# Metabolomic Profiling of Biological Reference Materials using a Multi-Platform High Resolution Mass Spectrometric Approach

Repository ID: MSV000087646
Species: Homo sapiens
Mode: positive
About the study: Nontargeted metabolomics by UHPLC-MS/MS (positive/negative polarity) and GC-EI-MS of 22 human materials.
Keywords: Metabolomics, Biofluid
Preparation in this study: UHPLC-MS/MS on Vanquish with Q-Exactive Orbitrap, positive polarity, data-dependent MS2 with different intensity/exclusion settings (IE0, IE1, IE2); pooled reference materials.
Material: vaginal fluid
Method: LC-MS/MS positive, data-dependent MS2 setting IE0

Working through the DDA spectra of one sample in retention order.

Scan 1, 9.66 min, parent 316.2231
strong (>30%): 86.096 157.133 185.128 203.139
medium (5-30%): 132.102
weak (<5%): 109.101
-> Likely formula C15H29N3O4 ([M+H]+, ion C15H30N3O4+). (p = 1.00).
Peak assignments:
203.139 C9H19N2O3+
185.128 C9H17N2O2+
157.133 C8H17N2O+
132.102 C6H14NO2+
86.096 C5H12N+
Chance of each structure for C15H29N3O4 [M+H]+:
Leu-Ala-Leu, CC(C)CC(N)C(=O)NC(C)C(=O)NC(CC(C)C)C(=O)O (0.13)
not listed (0.87)

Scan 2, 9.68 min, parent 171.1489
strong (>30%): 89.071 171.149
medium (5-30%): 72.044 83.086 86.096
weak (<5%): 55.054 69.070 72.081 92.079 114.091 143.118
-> Likely formula C9H18N2O ([M+H]+, ion C9H19N2O+). (p = 0.94).
Peak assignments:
171.149 precursor
143.118 C7H15N2O+
89.071 C3H9N2O+
86.096 C5H12N+
83.086 C6H11+
72.044 C3H6NO+
69.070 C5H9+
55.054 C4H7+
Chance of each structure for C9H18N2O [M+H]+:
3-Cyclohexyl-1,1-dimethylurea, CN(C)C(=O)NC1CCCCC1 (0.22)
not listed (0.78)

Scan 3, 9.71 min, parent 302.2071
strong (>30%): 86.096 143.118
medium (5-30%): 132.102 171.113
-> Likely formula C14H27N3O4 ([M+H]+, ion C14H28N3O4+). (p = 0.98).
Peak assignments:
171.113 C8H15N2O2+
143.118 C7H15N2O+
132.102 C6H14NO2+
86.096 C5H12N+
Chance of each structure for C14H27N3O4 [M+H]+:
Gly-Ile-Ile, CCC(C)C(NC(=O)C(NC(=O)CN)C(C)CC)C(=O)O (0.17)
Gly-Leu-Ile, CCC(C)C(NC(=O)C(CC(C)C)NC(=O)CN)C(=O)O (0.05)
Gly-Ile-Leu, CCC(C)C(NC(=O)CN)C(=O)NC(CC(C)C)C(=O)O (0.04)
not listed (0.74)

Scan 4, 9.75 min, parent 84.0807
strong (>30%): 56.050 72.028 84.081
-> The ion is C5H10N+. Possibly formed in the source. (p = 1.00).
Peak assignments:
84.081 precursor
56.050 C3H6N+

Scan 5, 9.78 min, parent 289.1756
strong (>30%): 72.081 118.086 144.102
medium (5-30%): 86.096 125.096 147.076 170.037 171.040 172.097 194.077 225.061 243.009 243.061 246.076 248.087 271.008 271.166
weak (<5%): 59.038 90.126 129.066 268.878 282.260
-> Likely formula C13H24N2O5 ([M+H]+, ion C13H25N2O5+). Likely class: Carboxylic acids and derivatives. (p = 0.90).
Peak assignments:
172.097 C8H14NO3+
147.076 C5H11N2O3+
144.102 C7H14NO2+
129.066 C5H9N2O2+
125.096 C8H13O+
118.086 C5H12NO2+
86.096 C5H12N+
72.081 C4H10N+

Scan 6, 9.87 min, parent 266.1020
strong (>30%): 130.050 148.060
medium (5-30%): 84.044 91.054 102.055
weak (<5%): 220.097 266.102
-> Putatively N-Phenylacetylglutamic acid (C13H15NO5, [M+H]+): O=C(O)CCC(NC(=O)Cc1ccccc1)C(=O)O. (Carboxylic acids and derivatives).
Peak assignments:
266.102 precursor
220.097 C12H14NO3+
148.060 C5H10NO4+ (piece *NC(CCC(=O)O)C(=O)O)
130.050 C5H8NO3+
102.055 C4H8NO2+
91.054 C7H7+ benzyl/tropylium
84.044 C4H6NO+

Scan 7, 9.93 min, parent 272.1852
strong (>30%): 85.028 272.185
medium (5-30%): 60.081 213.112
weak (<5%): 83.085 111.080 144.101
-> Lipid: CAR 7:1 (C14H25NO4, [M+H]+).
Peak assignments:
272.185 precursor
213.112 C11H17O4+
111.080 C7H11O+
85.028 C4H5O2+
83.085 C6H11+
60.081 C3H10N+

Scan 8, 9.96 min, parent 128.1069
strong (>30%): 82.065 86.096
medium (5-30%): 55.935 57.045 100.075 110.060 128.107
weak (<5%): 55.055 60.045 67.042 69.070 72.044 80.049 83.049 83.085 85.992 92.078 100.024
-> The ion is C7H14NO+. (p = 1.00).
Peak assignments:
128.107 precursor
100.075 C5H10NO+
86.096 C5H12N+
83.085 C6H11+
83.049 C5H7O+
82.065 C5H8N+
69.070 C5H9+
55.055 C4H7+
Chance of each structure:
3-Amino-5-methylhexanoic acid, CC(C)CC(N)CC(=O)O as [M+H-H2O]+ (0.24)
4-butylazetidin-2-one, CCCCC1CC(=O)N1 as [M+H]+ (0.05)
3-Amino-4-methylhexanoic acid, CCC(C)C(N)CC(=O)O as [M+H-H2O]+ (0.04)
4-(2-methylpropyl)azetidin-2-one, CC(C)CC1CC(=O)N1 as [M+H]+ (0.03)
not listed (0.64)

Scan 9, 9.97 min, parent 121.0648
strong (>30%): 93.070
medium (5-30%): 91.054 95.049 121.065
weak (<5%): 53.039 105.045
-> The ion is C8H9O+. Likely class: Benzene and substituted derivatives. (p = 1.00).
Peak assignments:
121.065 precursor
95.049 C6H7O+
93.070 C7H9+
91.054 C7H7+
53.039 C4H5+

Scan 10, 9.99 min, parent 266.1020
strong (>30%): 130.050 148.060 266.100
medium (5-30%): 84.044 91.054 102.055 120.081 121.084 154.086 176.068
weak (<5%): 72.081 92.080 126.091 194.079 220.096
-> Neutral formula C13H15NO5 ([M+H]+); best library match N-Phenylacetylglutamic acid, SMILES O=C(O)CCC(NC(=O)Cc1ccccc1)C(=O)O. Compound class: Organic acids and derivatives > Carboxylic acids and derivatives.
Peak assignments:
266.100 precursor
220.096 C12H14NO3+
148.060 C5H10NO4+ (piece *NC(CCC(=O)O)C(=O)O)
130.050 C5H8NO3+
102.055 C4H8NO2+
91.054 C7H7+ benzyl/tropylium
84.044 C4H6NO+

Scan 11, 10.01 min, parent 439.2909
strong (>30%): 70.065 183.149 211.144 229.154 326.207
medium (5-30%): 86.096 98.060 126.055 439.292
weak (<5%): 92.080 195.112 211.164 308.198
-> Likely formula C22H38N4O5 ([M+H]+, ion C22H39N4O5+). Likely class: Polypeptides. (p = 1.00).
Peak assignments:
439.292 precursor
326.207 C16H28N3O4+
229.154 C11H21N2O3+
211.144 C11H19N2O2+
183.149 C10H19N2O+
126.055 C6H8NO2+
98.060 C5H8NO+
86.096 C5H12N+
70.065 C4H8N+
Chance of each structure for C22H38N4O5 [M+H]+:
CC(C)CC(N)C(=O)N1CCCC1C(=O)N1CCCC1C(=O)NC(CC(C)C)C(=O)O (0.04)
CCC(C)C(NC(=O)C1CCCN1C(=O)C1CCCN1C(=O)C(N)CC(C)C)C(=O)O (in silico) (0.04)
CCC(C)C(N)C(=O)N1CCCC1C(=O)N1CCCC1C(=O)NC(C(=O)O)C(C)CC (in silico) (0.03)
CCC(C)C(N)C(=O)N1CCCC1C(=O)N1CCCC1C(=O)NC(CC(C)C)C(=O)O (in silico) (0.03)
not listed (0.86)

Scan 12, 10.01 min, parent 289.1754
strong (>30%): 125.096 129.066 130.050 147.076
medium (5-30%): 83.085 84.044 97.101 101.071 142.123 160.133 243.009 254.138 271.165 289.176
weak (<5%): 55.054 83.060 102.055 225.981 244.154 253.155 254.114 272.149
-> Likely formula C13H24N2O5 ([M+H]+, ion C13H25N2O5+). Likely class: Carboxylic acids and derivatives. (p = 1.00).
Peak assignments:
289.176 precursor
271.165 C13H23N2O4+
254.138 C13H20NO4+
253.155 C13H21N2O3+
160.133 C8H18NO2+
147.076 C5H11N2O3+
142.123 C8H16NO+
130.050 C5H8NO3+
129.066 C5H9N2O2+
125.096 C8H13O+
101.071 C4H9N2O+
97.101 C7H13+
84.044 C4H6NO+
83.085 C6H11+
Chance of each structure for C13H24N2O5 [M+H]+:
5-amino-2-(3-hydroxyoctanoylamino)-5-oxopentanoic acid, CCCCCC(O)CC(=O)NC(CCC(N)=O)C(=O)O (in silico) (0.20)
not listed (0.80)

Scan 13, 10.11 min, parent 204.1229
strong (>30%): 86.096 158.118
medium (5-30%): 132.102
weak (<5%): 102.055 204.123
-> The ion is C9H18NO4+. Likely class: Carboxylic acids and derivatives. (p = 1.00).
Peak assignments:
204.123 precursor
158.118 C8H16NO2+
132.102 C6H14NO2+
86.096 C5H12N+

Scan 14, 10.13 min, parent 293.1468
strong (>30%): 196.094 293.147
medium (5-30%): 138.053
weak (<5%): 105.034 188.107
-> Likely formula C13H22N2O4 ([M+Na]+, ion C13H22N2NaO4+). Likely class: Carboxylic acids and derivatives. (p = 1.00).
Peak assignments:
293.147 precursor
196.094 C8H15NNaO3+
188.107 C12H14NO+
138.053 C5H9NNaO2+
Chance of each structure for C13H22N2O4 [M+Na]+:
CC(=O)NC(CC(C)C)C(=O)N1CCCC1C(=O)O (0.11)
CCC(C)C(NC(C)=O)C(=O)N1CCCC1C(=O)O (in silico) (0.06)
not listed (0.83)

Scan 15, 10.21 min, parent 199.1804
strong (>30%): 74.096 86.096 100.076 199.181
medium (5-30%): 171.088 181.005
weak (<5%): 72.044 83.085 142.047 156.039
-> Likely formula C11H22N2O ([M+H]+, ion C11H23N2O+). Likely class: Organic carbonic acids and derivatives. (p = 0.91).
Peak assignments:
199.181 precursor
100.076 C5H10NO+
86.096 C5H12N+
74.096 C4H12N+
Chance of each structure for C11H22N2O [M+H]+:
3-cyclohexyl-1,1-diethylurea, CCN(CC)C(=O)NC1CCCCC1 (0.20)
not listed (0.80)

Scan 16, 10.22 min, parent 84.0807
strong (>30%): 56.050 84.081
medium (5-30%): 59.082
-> The ion is C5H10N+. Possibly formed in the source. (p = 1.00).
Peak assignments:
84.081 precursor
56.050 C3H6N+

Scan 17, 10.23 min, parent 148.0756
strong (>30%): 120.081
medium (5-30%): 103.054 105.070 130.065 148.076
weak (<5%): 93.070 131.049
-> The ion is C9H10NO+. (p = 1.00).
Peak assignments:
148.076 precursor
130.065 C9H8N+
120.081 C8H10N+
105.070 C8H9+
103.054 C8H7+
93.070 C7H9+

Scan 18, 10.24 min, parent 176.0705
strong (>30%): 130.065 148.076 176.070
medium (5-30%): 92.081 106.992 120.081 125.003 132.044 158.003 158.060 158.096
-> Likely formula C10H9NO2 ([M+H]+, ion C10H10NO2+). (p = 0.91).
Peak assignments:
176.070 precursor
158.060 C10H8NO+
148.076 C9H10NO+
132.044 C8H6NO+
130.065 C9H8N+
120.081 C8H10N+

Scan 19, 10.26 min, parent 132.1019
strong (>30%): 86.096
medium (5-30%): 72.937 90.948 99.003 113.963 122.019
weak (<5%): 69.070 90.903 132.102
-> Likely formula C6H13NO2 ([M+H]+, ion C6H14NO2+). Likely class: Carboxylic acids and derivatives. (p = 0.98).
Peak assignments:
132.102 precursor
86.096 C5H12N+
Chance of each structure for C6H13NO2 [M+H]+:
Leucine, CC(C)CC(N)C(=O)O (0.14)
Isoleucine, CCC(C)C(N)C(=O)O (0.12)
Norleucine, CCCCC(N)C(=O)O (0.05)
not listed (0.69)

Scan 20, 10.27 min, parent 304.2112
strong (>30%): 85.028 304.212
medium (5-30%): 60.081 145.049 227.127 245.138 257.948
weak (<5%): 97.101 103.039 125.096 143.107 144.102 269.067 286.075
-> acylcarnitine; CAR 8:0;O; C15H29NO5; [M+H]+. Only the carbons, unsaturation and extra oxygens of the chain are known.
Peak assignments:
304.212 precursor
245.138 C12H21O5+
227.127 C12H19O4+
145.049 C6H9O4+
144.102 C7H14NO2+
143.107 C8H15O2+
125.096 C8H13O+
103.039 C4H7O3+
97.101 C7H13+
85.028 C4H5O2+
60.081 C3H10N+

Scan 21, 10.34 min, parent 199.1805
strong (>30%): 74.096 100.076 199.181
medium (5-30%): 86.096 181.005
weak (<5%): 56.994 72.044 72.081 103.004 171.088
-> Likely formula C11H22N2O ([M+H]+, ion C11H23N2O+). Likely class: Organic carbonic acids and derivatives. (p = 0.96).
Peak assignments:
199.181 precursor
100.076 C5H10NO+
86.096 C5H12N+
74.096 C4H12N+
72.044 C3H6NO+
Chance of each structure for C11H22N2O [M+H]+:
3-cyclohexyl-1,1-diethylurea, CCN(CC)C(=O)NC1CCCCC1 (0.20)
3-(cyclopentylmethyl)-1,1-diethylurea, CCN(CC)C(=O)NCC1CCCC1 (0.04)
not listed (0.76)

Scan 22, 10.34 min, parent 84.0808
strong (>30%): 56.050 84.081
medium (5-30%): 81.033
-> The ion is C5H10N+. Possibly formed in the source. (p = 1.00).
Peak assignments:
84.081 precursor
56.050 C3H6N+

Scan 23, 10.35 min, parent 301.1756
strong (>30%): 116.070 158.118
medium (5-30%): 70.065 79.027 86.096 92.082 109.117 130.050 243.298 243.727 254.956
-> Likely formula C14H24N2O5 ([M+H]+, ion C14H25N2O5+). Likely class: Carboxylic acids and derivatives. (p = 0.96).
Peak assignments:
158.118 C8H16NO2+
130.050 C5H8NO3+
116.070 C5H10NO2+
86.096 C5H12N+
70.065 C4H8N+
Chance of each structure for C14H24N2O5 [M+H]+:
CCC(C)C(NC(=O)C(C)O)C(=O)N1CCCC1C(=O)O (in silico) (0.14)
not listed (0.86)

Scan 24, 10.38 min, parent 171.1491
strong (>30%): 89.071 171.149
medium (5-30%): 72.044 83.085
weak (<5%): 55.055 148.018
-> The ion is C9H19N2O+. (p = 1.00).
Peak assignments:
171.149 precursor
89.071 C3H9N2O+
83.085 C6H11+
72.044 C3H6NO+

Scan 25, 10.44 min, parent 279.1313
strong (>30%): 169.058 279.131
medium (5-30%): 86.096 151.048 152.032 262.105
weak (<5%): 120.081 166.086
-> Likely formula C12H20N2O4 ([M+Na]+, ion C12H20N2NaO4+). Likely class: Carboxylic acids and derivatives. (p = 0.94).
Peak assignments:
279.131 precursor
262.105 C12H17NNaO4+
169.058 C5H10N2NaO3+
152.032 C5H7NNaO3+
151.048 C5H8N2NaO2+
86.096 C5H12N+
Chance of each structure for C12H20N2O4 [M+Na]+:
N(2)-[(2E)-3-methylhex-2-enoyl]-glutamine, CCCC(C)=CC(=O)NC(CCC(N)=O)C(=O)O (0.07)
5-amino-2-(hept-2-enoylamino)-5-oxopentanoic acid, CCCCC=CC(=O)NC(CCC(N)=O)C(=O)O (in silico) (0.03)
not listed (0.90)
